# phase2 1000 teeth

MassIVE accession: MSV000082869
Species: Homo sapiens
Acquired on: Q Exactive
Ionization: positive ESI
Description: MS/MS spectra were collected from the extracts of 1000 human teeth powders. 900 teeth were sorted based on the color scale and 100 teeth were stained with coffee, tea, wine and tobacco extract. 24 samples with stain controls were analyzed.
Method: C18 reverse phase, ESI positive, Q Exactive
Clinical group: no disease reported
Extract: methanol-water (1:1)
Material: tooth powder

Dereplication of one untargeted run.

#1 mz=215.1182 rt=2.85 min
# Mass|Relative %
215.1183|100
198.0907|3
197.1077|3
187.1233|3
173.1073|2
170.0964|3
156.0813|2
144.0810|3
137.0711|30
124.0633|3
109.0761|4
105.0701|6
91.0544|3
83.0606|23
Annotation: Ion C13H15N2O+, likely [M+H]+ of C13H14N2O; structure open. Confidence 0.82.
Peak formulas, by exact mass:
- 83.0606 C4H7N2+
- 91.0544 C7H7+
- 105.0701 C8H9+
- 109.0761 C6H9N2+
- 137.0711 C7H9N2O+ (loss of C6H6)
- 144.0810 C10H10N+ (loss of C3H5NO)
- 156.0813 C11H10N+ (loss of C2H5NO)
- 170.0964 C12H12N+ (loss of CH3NO)
- 173.1073 C11H13N2+ (loss of C2H2O)
- 187.1233 C12H15N2+ (loss of CO)
- 197.1077 C13H13N2+ (loss of H2O)
- 198.0907 C13H12NO+ (loss of NH3)
- 215.1183 C13H15N2O+ (precursor)

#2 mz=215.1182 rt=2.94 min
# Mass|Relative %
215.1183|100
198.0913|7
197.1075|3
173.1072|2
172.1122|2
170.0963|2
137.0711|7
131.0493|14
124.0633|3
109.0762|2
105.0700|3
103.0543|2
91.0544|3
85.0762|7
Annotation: Ion C13H15N2O+, likely [M+H]+ of C13H14N2O; structure open. Confidence 0.84.
Peak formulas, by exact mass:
- 85.0762 C4H9N2+
- 91.0544 C7H7+
- 103.0543 C8H7+
- 105.0700 C8H9+
- 109.0762 C6H9N2+
- 124.0633 C6H8N2O+•
- 131.0493 C9H7O+ (loss of C4H8N2)
- 137.0711 C7H9N2O+ (loss of C6H6)
- 170.0963 C12H12N+ (loss of CH3NO)
- 172.1122 C12H14N+ (loss of HNCO)
- 173.1072 C11H13N2+ (loss of C2H2O)
- 197.1075 C13H13N2+ (loss of H2O)
- 198.0913 C13H12NO+ (loss of NH3)
- 215.1183 C13H15N2O+ (precursor)

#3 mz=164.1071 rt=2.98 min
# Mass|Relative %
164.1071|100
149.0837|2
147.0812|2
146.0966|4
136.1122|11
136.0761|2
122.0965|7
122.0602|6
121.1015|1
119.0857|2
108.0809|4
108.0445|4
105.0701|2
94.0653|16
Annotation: Ion C10H14NO+, likely [M+H]+ of C10H13NO; structure open. Confidence 0.75.
Peak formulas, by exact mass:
- 94.0653 C6H8N+ (loss of C4H6O)
- 105.0701 C8H9+ (loss of C2H5NO)
- 108.0445 C6H6NO+ (loss of C4H8)
- 108.0809 C7H10N+ (loss of C3H4O)
- 119.0857 C9H11+ (loss of CH3NO)
- 121.1015 C9H13+ (loss of HNCO)
- 122.0602 C7H8NO+ (loss of C3H6)
- 122.0965 C8H12N+ (loss of C2H2O)
- 136.0761 C8H10NO+ (loss of C2H4)
- 136.1122 C9H14N+ (loss of CO)
- 146.0966 C10H12N+ (loss of H2O)
- 147.0812 C10H11O+ (loss of NH3)
- 149.0837 C9H11NO+•
- 164.1071 C10H14NO+ (precursor)

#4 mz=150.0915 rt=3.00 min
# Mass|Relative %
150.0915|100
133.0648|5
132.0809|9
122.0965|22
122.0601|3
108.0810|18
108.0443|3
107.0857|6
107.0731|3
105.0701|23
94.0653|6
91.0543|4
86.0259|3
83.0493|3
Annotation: Ion formula C9H12NO+; adduct and structure open. Confidence 1.00.
Peak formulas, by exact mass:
- 83.0493 C5H7O+ (loss of C4H5N)
- 91.0543 C7H7+ (loss of C2H5NO)
- 94.0653 C6H8N+ (loss of C3H4O)
- 105.0701 C8H9+ (loss of CH3NO)
- 107.0857 C8H11+ (loss of HNCO)
- 108.0443 C6H6NO+ (loss of C3H6)
- 108.0810 C7H10N+ (loss of C2H2O)
- 122.0601 C7H8NO+ (loss of C2H4)
- 122.0965 C8H12N+ (loss of CO)
- 132.0809 C9H10N+ (loss of H2O)
- 133.0648 C9H9O+ (loss of NH3)
- 150.0915 C9H12NO+ (precursor)

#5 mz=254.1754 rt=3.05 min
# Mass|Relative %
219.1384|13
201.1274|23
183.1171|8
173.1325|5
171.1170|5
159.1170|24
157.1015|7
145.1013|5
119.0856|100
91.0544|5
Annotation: Ion C14H24NO3+, likely [M+NH4]+ of C14H20O3; structure open. Confidence 0.96.
Peak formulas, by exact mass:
- 91.0544 C7H7+
- 119.0856 C9H11+
- 145.1013 C11H13+
- 157.1015 C12H13+ (loss of C2H11NO3)
- 159.1170 C12H15+ (loss of C2H9NO3)
- 171.1170 C13H15+ (loss of CH9NO3)
- 173.1325 C13H17+ (loss of CH7NO3)
- 183.1171 C14H15+ (loss of H9NO3)
- 201.1274 C14H17O+ (loss of 2 H2O + NH3)
- 219.1384 C14H19O2+ (loss of H2O + NH3)

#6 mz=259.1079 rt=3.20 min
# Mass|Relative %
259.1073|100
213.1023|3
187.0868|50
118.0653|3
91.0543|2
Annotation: Tentative composition C14H15N2O3+. Confidence 0.77.
Peak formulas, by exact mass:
- 118.0653 C8H8N+
- 187.0868 C11H11N2O+ (loss of C3H4O2)
- 213.1023 C13H13N2O+ (loss of CH2O2)
- 259.1073 C14H15N2O3+ (precursor)

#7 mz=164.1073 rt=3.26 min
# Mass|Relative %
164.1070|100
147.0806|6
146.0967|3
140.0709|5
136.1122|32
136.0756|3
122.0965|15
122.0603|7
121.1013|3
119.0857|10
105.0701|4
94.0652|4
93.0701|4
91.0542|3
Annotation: Ion C10H14NO+, likely [M+H]+ of C10H13NO; structure open. Confidence 0.75.
Peak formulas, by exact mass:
- 91.0542 C7H7+ (loss of C3H7NO)
- 93.0701 C7H9+ (loss of C3H5NO)
- 94.0652 C6H8N+ (loss of C4H6O)
- 105.0701 C8H9+ (loss of C2H5NO)
- 119.0857 C9H11+ (loss of CH3NO)
- 121.1013 C9H13+ (loss of HNCO)
- 122.0603 C7H8NO+ (loss of C3H6)
- 122.0965 C8H12N+ (loss of C2H2O)
- 136.0756 C8H10NO+ (loss of C2H4)
- 136.1122 C9H14N+ (loss of CO)
- 146.0967 C10H12N+ (loss of H2O)
- 147.0806 C10H11O+ (loss of NH3)
- 164.1070 C10H14NO+ (precursor)

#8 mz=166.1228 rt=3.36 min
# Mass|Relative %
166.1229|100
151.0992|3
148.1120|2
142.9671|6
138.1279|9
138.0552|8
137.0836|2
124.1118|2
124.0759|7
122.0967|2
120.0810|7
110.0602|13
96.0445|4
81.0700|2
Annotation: Ion formula C10H16NO+; adduct and structure open. Confidence 0.99.
Peak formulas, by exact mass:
- 81.0700 C6H9+ (loss of C4H7NO)
- 96.0445 C5H6NO+ (loss of C5H10)
- 110.0602 C6H8NO+ (loss of C4H8)
- 120.0810 C8H10N+ (loss of C2H6O)
- 122.0967 C8H12N+ (loss of C2H4O)
- 124.0759 C7H10NO+ (loss of C3H6)
- 124.1118 C8H14N+ (loss of C2H2O)
- 137.0836 C8H11NO+•
- 138.1279 C9H16N+ (loss of CO)
- 148.1120 C10H14N+ (loss of H2O)
- 151.0992 C9H13NO+•
- 166.1229 C10H16NO+ (precursor)

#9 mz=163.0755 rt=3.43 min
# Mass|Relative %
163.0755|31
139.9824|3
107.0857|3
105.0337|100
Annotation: Ion formula C10H11O2+; adduct and structure open. Confidence 1.00.
Structure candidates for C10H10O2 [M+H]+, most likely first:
- Allyl benzoate, C=CCOC(=O)c1ccccc1 0.13
- Benzoylacetone, CC(=O)CC(=O)c1ccccc1 0.10
- cyclopropyl benzoate, O=C(OC1CC1)c1ccccc1 0.06
- not listed 0.71
Peak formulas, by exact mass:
- 105.0337 C7H5O+ (loss of C3H6O)
- 163.0755 C10H11O2+ (precursor)

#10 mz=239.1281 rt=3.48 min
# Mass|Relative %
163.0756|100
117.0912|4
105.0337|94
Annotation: Ion C13H19O4+, likely [M+H]+ of C13H18O4; structure open. Class: Benzene and substituted derivatives. Confidence 0.98.
Peak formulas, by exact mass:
- 105.0337 C7H5O+
- 117.0912 C6H13O2+
- 163.0756 C10H11O2+ (loss of C3H8O2)

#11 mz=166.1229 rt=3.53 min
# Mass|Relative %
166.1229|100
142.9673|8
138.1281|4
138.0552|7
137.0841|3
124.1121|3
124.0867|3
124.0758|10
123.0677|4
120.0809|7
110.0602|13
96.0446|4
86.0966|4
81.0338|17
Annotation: Ion formula C10H16NO+; adduct and structure open. Confidence 0.94.
Peak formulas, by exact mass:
- 81.0338 C5H5O+ (loss of C5H11N)
- 86.0966 C5H12N+ (loss of C5H4O)
- 96.0446 C5H6NO+ (loss of C5H10)
- 110.0602 C6H8NO+ (loss of C4H8)
- 120.0809 C8H10N+ (loss of C2H6O)
- 123.0677 C7H9NO+•
- 124.0758 C7H10NO+ (loss of C3H6)
- 124.1121 C8H14N+ (loss of C2H2O)
- 137.0841 C8H11NO+•
- 138.1281 C9H16N+ (loss of CO)
- 166.1229 C10H16NO+ (precursor)

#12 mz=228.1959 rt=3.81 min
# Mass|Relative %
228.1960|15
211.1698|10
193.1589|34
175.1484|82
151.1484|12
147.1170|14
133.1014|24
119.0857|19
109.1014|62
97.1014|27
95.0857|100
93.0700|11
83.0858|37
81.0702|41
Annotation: Ion formula C13H26NO2+; adduct and structure open. Class: Fatty Acyls. Confidence 1.00.
Peak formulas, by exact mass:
- 81.0702 C6H9+
- 83.0858 C6H11+
- 93.0700 C7H9+
- 95.0857 C7H11+
- 97.1014 C7H13+
- 109.1014 C8H13+
- 119.0857 C9H11+
- 133.1014 C10H13+ (loss of C3H13NO2)
- 147.1170 C11H15+ (loss of C2H11NO2)
- 151.1484 C11H19+ (loss of C2H7NO2)
- 175.1484 C13H19+ (loss of 2 H2O + NH3)
- 193.1589 C13H21O+ (loss of H2O + NH3)
- 211.1698 C13H23O2+ (loss of NH3)
- 228.1960 C13H26NO2+ (precursor)

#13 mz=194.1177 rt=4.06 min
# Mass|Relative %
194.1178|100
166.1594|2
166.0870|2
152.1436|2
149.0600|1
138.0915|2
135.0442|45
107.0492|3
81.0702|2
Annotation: Ion formula C11H16NO2+; adduct and structure open. Confidence 0.99.
Peak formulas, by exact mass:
- 81.0702 C6H9+
- 107.0492 C7H7O+ (loss of C4H9NO)
- 135.0442 C8H7O2+ (loss of C3H9N)
- 138.0915 C8H12NO+ (loss of C3H4O)
- 166.0870 C9H12NO2+ (loss of C2H4)
- 194.1178 C11H16NO2+ (precursor)

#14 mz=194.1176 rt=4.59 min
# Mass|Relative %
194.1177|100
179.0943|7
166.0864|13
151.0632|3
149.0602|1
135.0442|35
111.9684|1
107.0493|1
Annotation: Ion formula C11H16NO2+; adduct and structure open. Confidence 1.00.
Structure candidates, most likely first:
- Ethyl 4-(dimethylamino)benzoate, CCOC(=O)c1ccc(N(C)C)cc1 as [M+H]+ 0.24
- 2-ethoxy-4-[1-hydroxy-2-(methylamino)ethyl]phenol, CCOc1cc(C(O)CNC)ccc1O as [M+H-H2O]+ 0.07
- not listed 0.69
Peak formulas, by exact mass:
- 107.0493 C7H7O+ (loss of C4H9NO)
- 135.0442 C8H7O2+ (loss of C3H9N)
- 166.0864 C9H12NO2+ (loss of C2H4)
- 179.0943 C10H13NO2+•
- 194.1177 C11H16NO2+ (precursor)

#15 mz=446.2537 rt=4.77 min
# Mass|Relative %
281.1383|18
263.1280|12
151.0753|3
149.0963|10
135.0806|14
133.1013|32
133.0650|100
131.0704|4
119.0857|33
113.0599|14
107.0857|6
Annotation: Ion formula C25H36NO6+; adduct and structure open. Confidence 0.99.
Peak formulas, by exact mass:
- 107.0857 C8H11+
- 113.0599 C6H9O2+
- 119.0857 C9H11+
- 133.0650 C9H9O+
- 133.1013 C10H13+
- 135.0806 C9H11O+
- 149.0963 C10H13O+
- 263.1280 C15H19O4+
- 281.1383 C15H21O5+

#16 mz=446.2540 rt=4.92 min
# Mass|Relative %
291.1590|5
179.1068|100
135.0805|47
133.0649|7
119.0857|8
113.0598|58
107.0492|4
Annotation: Ion formula C25H36NO6+; adduct and structure open. Class: Benzene and substituted derivatives. Confidence 0.95.
Peak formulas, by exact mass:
- 113.0598 C6H9O2+
- 119.0857 C9H11+
- 133.0649 C9H9O+
- 135.0805 C9H11O+
- 179.1068 C11H15O2+
- 291.1590 C17H23O4+

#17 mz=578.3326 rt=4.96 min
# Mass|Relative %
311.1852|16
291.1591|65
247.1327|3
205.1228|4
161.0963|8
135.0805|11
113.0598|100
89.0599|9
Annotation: Ion C31H48NO9+, likely [M+NH4]+ of C31H44O9; structure open. Confidence 0.94.
Structure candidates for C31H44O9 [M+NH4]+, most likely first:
- C=C(C)C(=O)OCCOCCOc1ccc(C(C)(C)c2ccc(OCCOCCOCCOCCO)cc2)cc1 (in silico) 0.19
- not listed 0.81
Peak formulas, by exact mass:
- 113.0598 C6H9O2+
- 135.0805 C9H11O+
- 161.0963 C11H13O+
- 291.1591 C17H23O4+
- 311.1852 C17H27O5+

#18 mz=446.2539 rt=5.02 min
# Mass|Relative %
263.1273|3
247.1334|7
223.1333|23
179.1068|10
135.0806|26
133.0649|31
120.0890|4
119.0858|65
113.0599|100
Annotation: Ion C25H36NO6+, likely [M+NH4]+ of C25H32O6; structure open. Class: Benzene and substituted derivatives. Confidence 0.95.
Structure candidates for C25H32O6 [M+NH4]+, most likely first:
- C=C(C)C(=O)OCCOCCOc1ccc(C(C)(C)c2ccc(OCCO)cc2)cc1 0.17
- C=C(C)C(=O)OCCOc1ccc(C(C)(C)c2ccc(OCCOCCO)cc2)cc1 (in silico) 0.15
- not listed 0.68
Peak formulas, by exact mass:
- 113.0599 C6H9O2+
- 119.0858 C9H11+
- 133.0649 C9H9O+
- 135.0806 C9H11O+
- 179.1068 C11H15O2+
- 223.1333 C13H19O3+
- 247.1334 C15H19O3+

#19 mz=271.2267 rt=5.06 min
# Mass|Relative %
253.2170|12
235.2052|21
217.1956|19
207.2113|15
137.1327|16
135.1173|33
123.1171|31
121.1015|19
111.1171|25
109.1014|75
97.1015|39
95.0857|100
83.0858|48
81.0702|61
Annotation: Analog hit: 8-hydroxy-8-(3-octyloxiran-2-yl)octanoic acid | CCCCCCCCC1OC1C(O)CCCCCCC(=O)O | [M+H]+ | delta -44.0262 | -C2H4O. That gives C16H30O3 ([M+H]+). The formula is firmer than the structure.
Peak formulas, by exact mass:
- 81.0702 C6H9+
- 83.0858 C6H11+
- 95.0857 C7H11+
- 97.1015 C7H13+
- 109.1014 C8H13+
- 111.1171 C8H15+
- 121.1015 C9H13+
- 123.1171 C9H15+
- 135.1173 C10H15+
- 137.1327 C10H17+
- 207.2113 C15H27+ (loss of CH2O2 + H2O)
- 217.1956 C16H25+ (loss of 3 H2O)
- 235.2052 C16H27O+ (loss of 2 H2O)

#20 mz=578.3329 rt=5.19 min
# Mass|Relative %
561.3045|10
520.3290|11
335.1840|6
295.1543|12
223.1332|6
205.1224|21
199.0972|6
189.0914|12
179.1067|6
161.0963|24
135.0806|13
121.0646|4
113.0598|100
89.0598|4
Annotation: Ion C31H48NO9+, likely [M+NH4]+ of C31H44O9; structure open. Confidence 0.87.
Peak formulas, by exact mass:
- 113.0598 C6H9O2+
- 135.0806 C9H11O+
- 161.0963 C11H13O+
- 179.1067 C11H15O2+
- 189.0914 C12H13O2+
- 199.0972 C10H15O4+
- 205.1224 C13H17O2+
- 223.1332 C13H19O3+
- 295.1543 C16H23O5+
- 520.3290 C29H46NO7+ (loss of C2H2O2)
- 561.3045 C31H45O9+ (loss of NH3)

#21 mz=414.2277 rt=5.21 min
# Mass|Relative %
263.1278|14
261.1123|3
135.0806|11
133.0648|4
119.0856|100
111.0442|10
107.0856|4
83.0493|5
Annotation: Ion formula C24H32NO5+; adduct and structure open. Confidence 0.96.
Peak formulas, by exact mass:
- 83.0493 C5H7O+
- 107.0856 C8H11+
- 111.0442 C6H7O2+
- 119.0856 C9H11+
- 133.0648 C9H9O+
- 135.0806 C9H11O+
- 263.1278 C15H19O4+

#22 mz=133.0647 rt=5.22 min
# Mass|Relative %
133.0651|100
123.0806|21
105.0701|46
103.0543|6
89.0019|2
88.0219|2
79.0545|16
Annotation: Ion formula C9H9O+; adduct and structure open. Class: Benzene and substituted derivatives. Confidence 1.00.
Peak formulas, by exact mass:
- 79.0545 C6H7+ (loss of C3H2O)
- 103.0543 C8H7+ (loss of CH2O)
- 105.0701 C8H9+ (loss of CO)
- 133.0651 C9H9O+ (precursor)

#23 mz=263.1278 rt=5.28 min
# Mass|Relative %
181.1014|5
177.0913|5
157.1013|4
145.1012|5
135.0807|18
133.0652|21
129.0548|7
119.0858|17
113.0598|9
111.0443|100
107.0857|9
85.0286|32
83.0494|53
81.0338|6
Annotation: Ion formula C15H19O4+; adduct and structure open. Confidence 0.99.
Peak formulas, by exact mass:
- 81.0338 C5H5O+
- 83.0494 C5H7O+
- 85.0286 C4H5O2+
- 107.0857 C8H11+
- 111.0443 C6H7O2+
- 113.0598 C6H9O2+
- 119.0858 C9H11+
- 129.0548 C6H9O3+
- 133.0652 C9H9O+
- 135.0807 C9H11O+
- 145.1012 C11H13+
- 157.1013 C12H13+
- 177.0913 C11H13O2+ (loss of C4H6O2)
- 181.1014 C14H13+ (loss of CH6O4)

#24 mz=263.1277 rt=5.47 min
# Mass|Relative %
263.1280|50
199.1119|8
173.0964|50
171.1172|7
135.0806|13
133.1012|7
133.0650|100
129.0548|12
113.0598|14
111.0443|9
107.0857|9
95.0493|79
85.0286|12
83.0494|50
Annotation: Ion formula C15H19O4+; adduct and structure open. Confidence 1.00.
Peak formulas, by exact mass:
- 83.0494 C5H7O+
- 85.0286 C4H5O2+
- 95.0493 C6H7O+
- 107.0857 C8H11+
- 111.0443 C6H7O2+
- 113.0598 C6H9O2+
- 129.0548 C6H9O3+
- 133.0650 C9H9O+
- 133.1012 C10H13+
- 135.0806 C9H11O+
- 171.1172 C13H15+ (loss of C2H4O4)
- 173.0964 C12H13O+ (loss of C3H6O3)
- 199.1119 C14H15O+ (loss of CH2O2 + H2O)
- 263.1280 C15H19O4+ (precursor)

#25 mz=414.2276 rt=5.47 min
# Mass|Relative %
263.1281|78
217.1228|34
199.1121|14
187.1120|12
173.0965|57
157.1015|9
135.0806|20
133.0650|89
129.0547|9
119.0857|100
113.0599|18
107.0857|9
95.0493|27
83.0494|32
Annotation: Ion formula C24H32NO5+; adduct and structure open. Confidence 0.97.
Peak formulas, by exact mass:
- 83.0494 C5H7O+
- 95.0493 C6H7O+
- 107.0857 C8H11+
- 113.0599 C6H9O2+
- 119.0857 C9H11+
- 129.0547 C6H9O3+
- 133.0650 C9H9O+
- 135.0806 C9H11O+
- 157.1015 C12H13+
- 173.0965 C12H13O+
- 187.1120 C13H15O+
- 199.1121 C14H15O+
- 217.1228 C14H17O2+
- 263.1281 C15H19O4+

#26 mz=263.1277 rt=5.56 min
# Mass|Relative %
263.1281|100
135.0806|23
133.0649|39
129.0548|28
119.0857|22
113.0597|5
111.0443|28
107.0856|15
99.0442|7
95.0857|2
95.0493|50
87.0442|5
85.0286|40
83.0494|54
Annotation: Ion formula C15H19O4+; adduct and structure open. Confidence 0.99.
Peak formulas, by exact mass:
- 83.0494 C5H7O+
- 85.0286 C4H5O2+
- 87.0442 C4H7O2+
- 95.0493 C6H7O+
- 99.0442 C5H7O2+
- 107.0856 C8H11+
- 111.0443 C6H7O2+
- 113.0597 C6H9O2+
- 119.0857 C9H11+
- 129.0548 C6H9O3+
- 133.0649 C9H9O+
- 135.0806 C9H11O+
- 263.1281 C15H19O4+ (precursor)

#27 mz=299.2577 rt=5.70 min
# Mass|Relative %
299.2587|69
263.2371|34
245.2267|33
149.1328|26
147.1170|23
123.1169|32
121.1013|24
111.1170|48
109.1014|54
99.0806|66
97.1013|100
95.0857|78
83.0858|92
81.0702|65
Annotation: Ion formula C18H35O3+; adduct and structure open. Confidence 0.94.
Peak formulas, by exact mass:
- 81.0702 C6H9+
- 83.0858 C6H11+
- 95.0857 C7H11+
- 97.1013 C7H13+
- 99.0806 C6H11O+
- 109.1014 C8H13+
- 111.1170 C8H15+
- 121.1013 C9H13+
- 123.1169 C9H15+
- 147.1170 C11H15+
- 149.1328 C11H17+
- 245.2267 C18H29+ (loss of 3 H2O)
- 263.2371 C18H31O+ (loss of 2 H2O)
- 299.2587 C18H35O3+ (precursor)

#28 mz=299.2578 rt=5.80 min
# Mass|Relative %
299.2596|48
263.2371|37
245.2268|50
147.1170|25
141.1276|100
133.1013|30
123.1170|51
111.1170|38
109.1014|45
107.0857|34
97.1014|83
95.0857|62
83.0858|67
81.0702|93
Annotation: Ion formula C18H35O3+; adduct and structure open. Confidence 1.00.
Peak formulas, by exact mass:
- 81.0702 C6H9+
- 83.0858 C6H11+
- 95.0857 C7H11+
- 97.1014 C7H13+
- 107.0857 C8H11+
- 109.1014 C8H13+
- 111.1170 C8H15+
- 123.1170 C9H15+
- 133.1013 C10H13+
- 141.1276 C9H17O+
- 147.1170 C11H15+
- 245.2268 C18H29+ (loss of 3 H2O)
- 263.2371 C18H31O+ (loss of 2 H2O)
- 299.2596 C18H35O3+ (precursor)

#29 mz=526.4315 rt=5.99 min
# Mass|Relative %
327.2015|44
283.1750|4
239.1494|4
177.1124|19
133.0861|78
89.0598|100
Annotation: Ion C27H60NO8+, likely [M+NH4]+ of C27H56O8; structure open. Class: Organooxygen compounds. Confidence 0.99.
Structure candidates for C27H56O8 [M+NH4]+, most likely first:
- CCCCCCCCCCCCCOCCOCCOCCOCCOCCOCCOCCO 0.19
- CCCCCCCCCCCC(C)OCCOCCOCCOCCOCCOCCOCCO (in silico) 0.10
- not listed 0.71
Peak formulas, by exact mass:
- 283.1750 C12H27O7+
- 327.2015 C14H31O8+

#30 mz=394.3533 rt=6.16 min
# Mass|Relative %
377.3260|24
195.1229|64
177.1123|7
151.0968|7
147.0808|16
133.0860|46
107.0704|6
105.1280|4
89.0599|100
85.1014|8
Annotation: Ion C21H48NO5+, likely [M+NH4]+ of C21H44O5; structure open. Class: Organooxygen compounds. Confidence 0.96.
Structure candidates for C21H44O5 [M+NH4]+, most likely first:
- 2-[2-[2-(2-tridecoxyethoxy)ethoxy]ethoxy]ethanol, CCCCCCCCCCCCCOCCOCCOCCOCCO 0.13
- 2-[2-[2-(2-tridecan-7-yloxyethoxy)ethoxy]ethoxy]ethanol, CCCCCCC(CCCCCC)OCCOCCOCCOCCO 0.06
- CCCCCCCCCCCC(C)OCCOCCOCCOCCO (in silico) 0.04
- not listed 0.77
Peak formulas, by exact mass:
- 85.1014 C6H13+
- 107.0704 C4H11O3+
- 151.0968 C6H15O4+
- 195.1229 C8H19O5+
- 377.3260 C21H45O5+ (loss of NH3)

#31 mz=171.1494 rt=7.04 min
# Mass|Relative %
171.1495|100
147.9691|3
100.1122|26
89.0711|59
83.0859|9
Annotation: Ion C9H19N2O+, likely [M+H]+ of C9H18N2O; structure open. Confidence 0.98.
Structure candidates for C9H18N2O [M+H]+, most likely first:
- 1-Cyclohexyl-3-ethylurea, CCNC(=O)NC1CCCCC1 0.24
- 2-amino-N-cyclohexylpropanamide, CC(N)C(=O)NC1CCCCC1 0.07
- not listed 0.69
Peak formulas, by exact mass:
- 83.0859 C6H11+ (loss of C3H8N2O)
- 89.0711 C3H9N2O+ (loss of C6H10)
- 100.1122 C6H14N+ (loss of C3H5NO)
- 171.1495 C9H19N2O+ (precursor)

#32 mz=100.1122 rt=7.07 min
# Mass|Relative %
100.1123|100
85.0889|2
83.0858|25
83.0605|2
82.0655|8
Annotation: Ion formula C6H14N+; adduct and structure open. Confidence 1.00.
Peak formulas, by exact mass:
- 83.0858 C6H11+ (loss of NH3)
- 100.1123 C6H14N+ (precursor)

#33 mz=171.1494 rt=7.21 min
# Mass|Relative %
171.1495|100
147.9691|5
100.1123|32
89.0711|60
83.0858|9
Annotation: Ion C9H19N2O+, likely [M+H]+ of C9H18N2O; structure open. Confidence 0.98.
Structure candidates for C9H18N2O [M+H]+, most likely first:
- 1-Cyclohexyl-3-ethylurea, CCNC(=O)NC1CCCCC1 0.24
- 2-amino-N-cyclohexylpropanamide, CC(N)C(=O)NC1CCCCC1 0.07
- not listed 0.69
Peak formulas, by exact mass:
- 83.0858 C6H11+ (loss of C3H8N2O)
- 89.0711 C3H9N2O+ (loss of C6H10)
- 100.1123 C6H14N+ (loss of C3H5NO)
- 171.1495 C9H19N2O+ (precursor)
